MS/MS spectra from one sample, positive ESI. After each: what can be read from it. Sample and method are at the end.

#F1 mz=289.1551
195.113:100 = C10H15N2O2+ loss of C6H6O
152.107:45 = C9H14NO+
140.107:42 = C8H14NO+
289.155:30 = precursor
183.114:28 = C9H15N2O2+
107.050:24 = C7H7O+
196.117:13
106.051:11 = C3H8NO3+
253.144:10
60.045:10 = C2H6NO+
124.113:9 = C8H14N+
272.153:8
127.039:7 = C6H7O3+
81.071:7 = C6H9+
109.065:6 = C7H9O+
81.034:5 = C5H5O+
166.086:5 = C9H12NO2+
178.087:5 = C10H12NO2+
-> C16H21N2O3+; most likely C16H20N2O3 as [M+H]+. No structure assigned. Estimated probability 0.92. RT 9.1 min.

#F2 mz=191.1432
191.143:100 = precursor
133.102:74 = C10H13+ loss of C3H6O
133.065:58 = C9H9O+ loss of C4H10
105.071:41 = C8H9+ loss of C5H10O
173.133:33 = C13H17+ loss of H2O
107.086:33 = C8H11+ loss of C5H8O
149.097:31 = C10H13O+ loss of C3H6
131.086:27 = C10H11+ loss of C3H8O
163.076:18
145.101:17 = C11H13+ loss of C2H6O
121.102:17 = C9H13+ loss of C4H6O
134.105:13
177.042:13
93.071:12 = C7H9+ loss of C6H10O
91.055:11 = C7H7+
58.066:11
148.052:9
107.050:9 = C7H7O+ loss of C6H12
-> Ion formula C13H19O+; adduct and structure open. Estimated probability 1.00. RT 9.1 min.

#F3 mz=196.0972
122.061:100 = C7H8NO+ loss of C3H6O2
178.123:20
137.060:16 = C8H9O2+ loss of C2H5NO
107.086:12 = C8H11+ loss of C2H3NO3
109.065:9 = C7H9O+ loss of C3H5NO2
196.097:8 = precursor
123.064:8
133.102:7
165.055:7 = C9H9O3+ loss of CH5N
179.106:6
178.087:5 = C10H12NO2+ loss of H2O
150.092:5 = C9H12NO+ loss of CH2O2
136.076:4 = C8H10NO+ loss of C2H4O2
91.055:4
81.071:3
135.117:3
79.055:3
161.096:3
-> C10H14NO3+; most likely C10H13NO3 as [M+H]+. No structure assigned. Estimated probability 0.84. RT 9.3 min.

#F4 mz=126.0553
126.055:100 = precursor
108.045:39 = C6H6NO+ loss of H2O
80.050:6 = C5H6N+ loss of CH2O2
109.048:5
81.034:5 = C5H5O+ loss of CH3NO
109.029:3 = C6H5O2+ loss of NH3
98.061:1
109.076:1
69.034:1
84.961:1
-> Ion formula C6H8NO2+; adduct and structure open. Estimated probability 1.00. RT 9.4 min.

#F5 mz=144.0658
144.066:100 = precursor
98.061:43 = C5H8NO+ loss of CH2O2
126.055:28 = C6H8NO2+ loss of H2O
98.097:25
85.029:20 = C4H5O2+ loss of C2H5NO
121.967:17
84.045:16 = C4H6NO+ loss of C2H4O2
99.045:13 = C5H7O2+ loss of CH3NO
70.066:12 = C4H8N+ loss of C2H2O3
96.045:12 = C5H6NO+ loss of CH4O2
117.070:11
69.034:9 = C4H5O+ loss of C2H5NO2
81.034:8 = C5H5O+ loss of CH5NO2
97.029:7 = C5H5O2+ loss of CH5NO
127.039:6 = C6H7O3+ loss of NH3
80.050:6 = C5H6N+ loss of CH2O2 + H2O
86.024:6 = C3H4NO2+ loss of C3H6O
102.056:6 = C4H8NO2+ loss of C2H2O
-> Ion formula C6H10NO3+; adduct and structure open. Estimated probability 1.00. RT 9.4 min.

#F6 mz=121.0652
121.065:100 = precursor
93.071:70 = C7H9+ loss of CO
105.071:56
79.055:26 = C6H7+ loss of C2H2O
91.055:25 = C7H7+ loss of CH2O
94.066:16
103.055:13 = C8H7+ loss of H2O
67.055:10 = C5H7+ loss of C3H2O
95.050:9 = C6H7O+ loss of C2H2
93.045:9
94.074:8
94.042:5
53.039:4 = C4H5+ loss of C4H4O
80.050:4
81.034:4 = C5H5O+ loss of C3H4
55.019:3 = C3H3O+ loss of C5H6
65.039:3 = C5H5+ loss of C3H4O
119.086:3
-> Ion formula C8H9O+; adduct and structure open. Estimated probability 1.00. RT 9.4 min.

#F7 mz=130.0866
84.082:100 = C5H10N+ loss of CH2O2
130.087:45 = precursor
103.055:36
73.066:12 = C4H9O+ loss of C2H3NO
85.085:8
91.055:8
84.045:6 = C4H6NO+ loss of C2H6O
95.050:5 = C6H7O+ loss of H2O + NH3
67.055:4 = C5H7+ loss of CH5NO2
112.076:3
83.050:3
85.065:3
70.066:3
74.097:3
114.092:2
57.071:2
113.060:2
-> C6H12NO2+; most likely C6H11NO2 as [M+H]+. No structure assigned. Estimated probability 0.91. RT 9.5 min.

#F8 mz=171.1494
171.150:100 = precursor
89.072:89 = C3H9N2O+ loss of C6H10
72.045:82 = C3H6NO+ loss of C6H13N
126.056:43
83.086:23 = C6H11+ loss of C3H8N2O
98.061:9 = C5H8NO+ loss of C4H11N
153.066:8
55.055:7 = C4H7+
126.092:7 = C7H12NO+ loss of C2H7N
148.978:6
111.056:6
154.087:6
112.076:5 = C6H10NO+ loss of C3H9N
144.066:5
153.103:5
95.086:5 = C7H11+ loss of C2H8N2O
70.066:4 = C4H8N+
90.075:4
-> C9H19N2O+; most likely C9H18N2O as [M+H]+. No structure assigned. Estimated probability 0.95. RT 9.6 min.
Ranked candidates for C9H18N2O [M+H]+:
  3-Cyclohexyl-1,1-dimethylurea, CN(C)C(=O)NC1CCCCC1 20%
  other 80%

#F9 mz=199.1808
74.097:100 = C4H12N+
199.181:37 = precursor
100.076:31 = C5H10NO+ loss of C6H13N
184.052:25
163.087:12
181.098:8
121.077:8
185.056:8
72.045:7 = C3H6NO+
83.086:7 = C6H11+
128.062:6
135.092:6
156.058:5
146.962:5
135.117:5 = C10H15+ loss of CH8N2O
75.101:4
109.077:4 = C6H9N2+ loss of C5H14O
81.071:4 = C6H9+
-> C11H23N2O+; most likely C11H22N2O as [M+H]+. No structure assigned. Estimated probability 0.94. RT 9.6 min.
Ranked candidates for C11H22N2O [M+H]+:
  3-cyclohexyl-1,1-diethylurea, CCN(CC)C(=O)NC1CCCCC1 16%
  3-(cyclopentylmethyl)-1,1-diethylurea, CCN(CC)C(=O)NCC1CCCC1 5%
  other 79%

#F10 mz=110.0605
110.061:100 = precursor
83.050:6 = C5H7O+ loss of HCN
82.066:5 = C5H8N+ loss of CO
55.055:3 = C4H7+ loss of C2HNO
68.050:2 = C4H6N+ loss of C2H2O
83.061:2
65.039:2 = C5H5+ loss of CH3NO
93.045:2
69.034:2 = C4H5O+ loss of C2H3N
69.071:1
67.042:1
67.055:1 = C5H7+ loss of HNCO
93.070:1
80.050:1 = C5H6N+ loss of CH2O
-> Ion formula C6H8NO+; adduct and structure open. Estimated probability 0.95. RT 9.6 min.

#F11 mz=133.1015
133.102:100 = precursor
105.071:81 = C8H9+ loss of C2H4
91.055:24 = C7H7+ loss of C3H6
106.074:11
116.071:10
88.076:8
79.055:7 = C6H7+ loss of C4H6
131.086:6
106.066:6
70.066:5
93.071:5 = C7H9+ loss of C3H4
117.070:4 = C9H9+ loss of CH4
60.045:4
98.061:3
92.058:3
88.022:3
103.055:3
115.054:2
-> Ion formula C10H13+; adduct and structure open. May be an in-source fragment. Estimated probability 1.00. RT 9.6 min.

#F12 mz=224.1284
224.129:100 = precursor
93.071:67 = C7H9+
165.055:51 = C9H9O3+ loss of C3H9N
121.065:32 = C8H9O+
91.055:31 = C7H7+
79.055:28 = C6H7+
95.050:20 = C6H7O+
207.138:18
81.071:15 = C6H9+
105.070:13 = C8H9+
206.081:12
58.066:12 = C3H8N+
95.086:12 = C7H11+
207.113:12
178.087:11 = C10H12NO2+ loss of C2H6O
147.117:11 = C11H15+ loss of CH3NO3
119.050:10 = C8H7O+
109.065:10 = C7H9O+
-> Ion formula C12H18NO3+; adduct and structure open. Estimated probability 0.95. RT 9.6 min.

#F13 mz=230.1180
212.107:100 = C14H14NO+ loss of H2O
213.111:19
230.119:11 = precursor
197.084:3
97.028:3
69.033:3
91.054:2
-> C14H16NO2+; most likely C14H15NO2 as [M+H]+. No structure assigned. Estimated probability 0.97. RT 9.6 min.
Ranked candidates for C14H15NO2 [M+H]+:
  4-[(2-hydroxy-2-phenylethyl)amino]phenol, Oc1ccc(NCC(O)c2ccccc2)cc1 19%
  other 81%

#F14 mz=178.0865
178.087:100 = precursor
147.044:23 = C9H7O2+ loss of CH5N
119.050:22 = C8H7O+ loss of C2H5NO
91.055:16 = C7H7+ loss of C3H5NO2
160.076:15 = C10H10NO+ loss of H2O
151.076:8 = C9H11O2+ loss of HCN
88.022:6
150.092:6 = C9H12NO+ loss of CO
161.060:6 = C10H9O2+ loss of NH3
105.070:5 = C8H9+ loss of C2H3NO2
134.061:5 = C8H8NO+ loss of C2H4O
135.068:4 = C8H9NO+•
133.065:4 = C9H9O+ loss of CH3NO
133.102:4
137.060:3 = C8H9O2+ loss of C2H3N
136.076:2 = C8H10NO+ loss of C2H2O
55.019:2 = C3H3O+
119.086:2 = C9H11+ loss of CHNO2
-> Ion formula C10H12NO2+; adduct and structure open. Estimated probability 0.99. RT 9.7 min.

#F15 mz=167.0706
167.071:100 = precursor
123.045:15 = C7H7O2+ loss of C2H4O
84.960:11
78.047:5 = C6H6+•
124.053:5 = C7H8O2+•
126.055:5
152.047:4 = C8H8O3+•
107.086:4
102.971:4
79.055:4 = C6H7+ loss of C3H4O3
151.039:3 = C8H7O3+ loss of CH4
120.981:3
108.045:3
95.086:2 = C7H11+ loss of C2O3
106.042:2 = C7H6O+•
149.071:2
93.071:2 = C7H9+ loss of C2H2O3
81.071:2 = C6H9+ loss of C3H2O3
-> Ion formula C9H11O3+; adduct and structure open. Estimated probability 1.00. RT 9.7 min.

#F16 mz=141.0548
69.034:100 = C4H5O+ loss of C3H4O2
87.045:9 = C4H7O2+ loss of C3H2O
124.040:8
70.038:7
96.045:6
96.082:3
55.055:3
100.076:3
109.029:3
71.050:3
124.076:2
95.086:2
71.086:2
-> Ion formula C7H9O3+; adduct and structure open. May be an in-source fragment. Estimated probability 0.98. RT 9.7 min.

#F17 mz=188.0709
145.065:100 = C10H9O+ loss of HNCO
117.071:54 = C9H9+ loss of C2HNO2
148.076:37
131.050:34 = C9H7O+ loss of C2H3NO
103.055:22 = C8H7+ loss of C3H3NO2
171.044:20 = C11H7O2+ loss of NH3
81.034:19 = C5H5O+
188.070:16 = precursor
115.055:16 = C9H7+ loss of C2H3NO2
105.071:14 = C8H9+ loss of C3HNO2
146.060:12 = C9H8NO+ loss of C2H2O
119.086:11
155.061:10
170.082:10
86.097:9
91.055:9 = C7H7+ loss of C4H3NO2
128.071:8
161.060:8 = C10H9O2+ loss of HCN
-> Ion formula C11H10NO2+; adduct and structure open. Estimated probability 0.98. RT 9.8 min.

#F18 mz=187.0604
81.034:100 = C5H5O+
85.029:62 = C4H5O2+
187.061:59 = precursor
69.034:48 = C4H5O+
88.022:41
127.040:31 = C6H7O3+ loss of C2H4O2
109.029:27 = C6H5O2+ loss of C2H6O3
170.082:17
146.061:17
97.029:16 = C5H5O2+ loss of C3H6O3
128.071:14
99.045:13 = C5H7O2+ loss of C3H4O3
80.050:11
83.086:10
160.076:10
83.013:10 = C4H3O2+
109.077:9
118.066:8
-> Ion formula C8H11O5+; adduct and structure open. Estimated probability 0.94. RT 9.8 min.
Ranked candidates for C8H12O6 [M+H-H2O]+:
  CC(=O)OC1C(O)C2COC(O2)C1O 13%
  CC(=O)OC1C2OCC(O2)C(O)C1O 12%
  other 75%

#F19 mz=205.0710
85.029:100 = C4H5O2+
116.053:97
81.034:77 = C5H5O+
149.024:70
69.034:62 = C4H5O+
127.039:47 = C6H7O3+ loss of C2H6O3
97.029:46 = C5H5O2+
88.022:39
188.071:36
109.029:35 = C6H5O2+ loss of C2H8O4
135.068:23
160.076:23
187.087:22
105.071:18
99.045:17 = C5H7O2+
107.050:16 = C7H7O+ loss of CH6O5
57.071:15 = C4H9+
187.062:13 = C8H11O5+ loss of H2O
-> Ion formula C8H13O6+; adduct and structure open. Estimated probability 0.99. RT 9.8 min.

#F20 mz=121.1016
121.102:100 = precursor
105.071:69 = C8H9+ loss of CH4
93.071:63 = C7H9+ loss of C2H4
79.055:28 = C6H7+ loss of C3H6
91.055:23 = C7H7+ loss of C2H6
94.066:19
103.055:18
94.042:14
119.086:10
94.074:7
53.040:7 = C4H5+ loss of C5H8
67.055:7 = C5H7+ loss of C4H6
95.050:6
106.073:6
80.050:6
93.045:6
66.047:4
104.050:4
-> Ion formula C9H13+; adduct and structure open. Estimated probability 1.00. RT 9.9 min.

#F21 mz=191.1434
133.102:100 = C10H13+ loss of C3H6O
173.133:48 = C13H17+ loss of H2O
191.144:39 = precursor
131.086:23 = C10H11+ loss of C3H8O
105.071:22 = C8H9+ loss of C5H10O
133.065:18 = C9H9O+ loss of C4H10
134.105:18
95.086:13 = C7H11+ loss of C6H8O
107.086:13 = C8H11+ loss of C5H8O
174.137:11
121.102:11 = C9H13+ loss of C4H6O
145.102:10 = C11H13+ loss of C2H6O
97.065:9 = C6H9O+ loss of C7H10
158.109:8
119.086:7 = C9H11+ loss of C4H8O
91.055:7 = C7H7+
147.117:7 = C11H15+ loss of C2H4O
131.049:7
-> Ion formula C13H19O+; adduct and structure open. Estimated probability 1.00. RT 9.9 min.

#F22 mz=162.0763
144.066:100 = C6H10NO3+ loss of H2O
162.077:55 = precursor
60.045:51 = C2H6NO+
85.029:51 = C4H5O2+ loss of C2H7NO2
86.024:38 = C3H4NO2+ loss of C3H8O2
116.071:34 = C5H10NO2+ loss of CH2O2
131.050:32
126.056:28 = C6H8NO2+ loss of 2 H2O
98.061:24 = C5H8NO+ loss of CH2O2 + H2O
58.030:20 = C2H4NO+
103.055:18
84.045:14 = C4H6NO+ loss of C2H6O3
69.034:13 = C4H5O+ loss of C2H7NO3
97.029:12 = C5H5O2+ loss of CH7NO2
145.069:10
81.034:8 = C5H5O+ loss of CH7NO3
99.045:8 = C5H7O2+ loss of CH5NO2
72.045:7 = C3H6NO+ loss of C3H6O3
-> Ion formula C6H12NO4+; adduct and structure open. Estimated probability 1.00. RT 10.1 min.
Ranked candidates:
  2-amino-3,4,5,6-tetrahydroxyhexanal, NC(C=O)C(O)C(O)C(O)CO as [M+H-H2O]+ 11%
  Glucosamine, NC1C(O)OC(CO)C(O)C1O as [M+H-H2O]+ 5%
  3-amino-2,3-dideoxy-scyllo-inosose, NC1CC(=O)C(O)C(O)C1O as [M+H]+ 3%
  other 81%

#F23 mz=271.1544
109.102:100 = C8H13+
271.154:82 = precursor
125.097:67 = C8H13O+
81.071:55 = C6H9+
235.134:50 = C14H19O3+ loss of 2 H2O
107.050:49 = C7H7O+
67.055:47 = C5H7+
103.055:45 = C8H7+
124.076:44
253.144:40
95.086:40 = C7H11+
69.071:36 = C5H9+
93.070:36 = C7H9+
97.065:36 = C6H9O+
91.055:34 = C7H7+
133.101:33 = C10H13+
107.086:30 = C8H11+
109.065:30 = C7H9O+
-> C14H23O5+; most likely C14H22O5 as [M+H]+. No structure assigned. Estimated probability 0.83. RT 10.1 min.

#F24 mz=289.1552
164.071:100 = C9H10NO2+
136.076:55 = C8H10NO+
138.092:37 = C8H12NO+
200.107:17 = C13H14NO+ loss of C3H7NO2
106.087:13 = C4H12NO2+
212.108:12 = C14H14NO+ loss of C2H7NO2
165.075:12
257.081:12
88.076:10 = C4H10NO+
230.118:9 = C14H16NO2+ loss of C2H5NO
152.071:8 = C8H10NO2+
272.187:6
226.124:6 = C15H16NO+ loss of CH5NO2
229.085:5
137.080:5
103.040:4 = C4H7O3+
127.039:4 = C6H7O3+
124.076:4
-> Ion formula C16H21N2O3+; adduct and structure open. Estimated probability 1.00. RT 10.1 min.

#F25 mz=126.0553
126.055:100 = precursor
108.045:34 = C6H6NO+ loss of H2O
81.034:6 = C5H5O+ loss of CH3NO
80.050:5 = C5H6N+ loss of CH2O2
109.049:4
109.029:3 = C6H5O2+ loss of NH3
53.039:1 = C4H5+ loss of C2H3NO2
109.077:1
98.061:1
70.066:1
-> Ion formula C6H8NO2+; adduct and structure open. Estimated probability 1.00. RT 10.2 min.

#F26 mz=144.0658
144.066:100 = precursor
98.061:44 = C5H8NO+ loss of CH2O2
98.097:27
121.967:26
126.055:24 = C6H8NO2+ loss of H2O
85.029:17 = C4H5O2+ loss of C2H5NO
84.045:15 = C4H6NO+ loss of C2H4O2
70.066:12 = C4H8N+ loss of C2H2O3
99.045:12 = C5H7O2+ loss of CH3NO
96.045:11 = C5H6NO+ loss of CH4O2
86.024:8 = C3H4NO2+ loss of C3H6O
97.029:8 = C5H5O2+ loss of CH5NO
80.050:7 = C5H6N+ loss of CH2O2 + H2O
69.034:7 = C4H5O+ loss of C2H5NO2
127.039:7 = C6H7O3+ loss of NH3
81.034:6 = C5H5O+ loss of CH5NO2
102.056:6 = C4H8NO2+ loss of C2H2O
62.930:5
-> Ion formula C6H10NO3+; adduct and structure open. Estimated probability 1.00. RT 10.2 min.

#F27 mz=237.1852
151.112:100 = C10H15O+ loss of C5H10O
151.076:99 = C9H11O2+ loss of C6H14
81.071:62 = C6H9+
127.112:57 = C8H15O+
133.102:53 = C10H13+
93.071:52 = C7H9+
71.050:51 = C4H7O+
107.086:40 = C8H11+
95.086:39 = C7H11+
109.102:35 = C8H13+
105.071:35 = C8H9+
237.185:34 = precursor
109.065:32 = C7H9O+
91.055:29 = C7H7+
123.117:25 = C9H15+
145.102:25
155.107:25 = C9H15O2+ loss of C6H10
67.055:23 = C5H7+
-> Ion formula C15H25O2+; adduct and structure open. Estimated probability 1.00. RT 10.2 min.

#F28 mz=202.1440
184.134:100 = C10H18NO2+ loss of H2O
147.117:72
119.086:68 = C9H11+ loss of CH9NO3
121.102:60 = C9H13+ loss of CH7NO3
95.086:57 = C7H11+
105.071:55 = C8H9+ loss of C2H11NO3
133.102:50
81.071:45 = C6H9+
131.086:45 = C10H11+ loss of H9NO3
185.133:38
93.071:36 = C7H9+
159.117:36
109.102:35 = C8H13+ loss of C2H7NO3
97.029:34 = C5H5O2+
86.061:34 = C4H8NO+
107.086:33 = C8H11+ loss of C2H9NO3
139.112:32 = C9H15O+ loss of CH5NO2
91.055:29 = C7H7+
-> Ion formula C10H20NO3+; adduct and structure open. Estimated probability 1.00. RT 10.2 min.

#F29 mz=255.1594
119.086:100 = C9H11+
147.081:90
237.149:62 = C14H21O3+ loss of H2O
57.034:32 = C3H5O+
219.139:31 = C14H19O2+ loss of 2 H2O
91.055:29 = C7H7+
97.066:23 = C6H9O+
93.071:21 = C7H9+
163.112:21 = C11H15O+ loss of C3H8O3
191.143:19 = C13H19O+ loss of CH2O2 + H2O
107.086:19 = C8H11+
95.086:18 = C7H11+
173.133:18 = C13H17+ loss of CH6O4
145.102:16 = C11H13+
201.128:16 = C14H17O+ loss of 3 H2O
79.055:16 = C6H7+
121.102:15 = C9H13+
107.050:15 = C7H7O+
-> Ion formula C14H23O4+; adduct and structure open. Estimated probability 1.00. RT 10.3 min.

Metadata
Organism or sample type: Cyrtopodium glutiniferum
MS platform: Q Exactive Plus
Preparation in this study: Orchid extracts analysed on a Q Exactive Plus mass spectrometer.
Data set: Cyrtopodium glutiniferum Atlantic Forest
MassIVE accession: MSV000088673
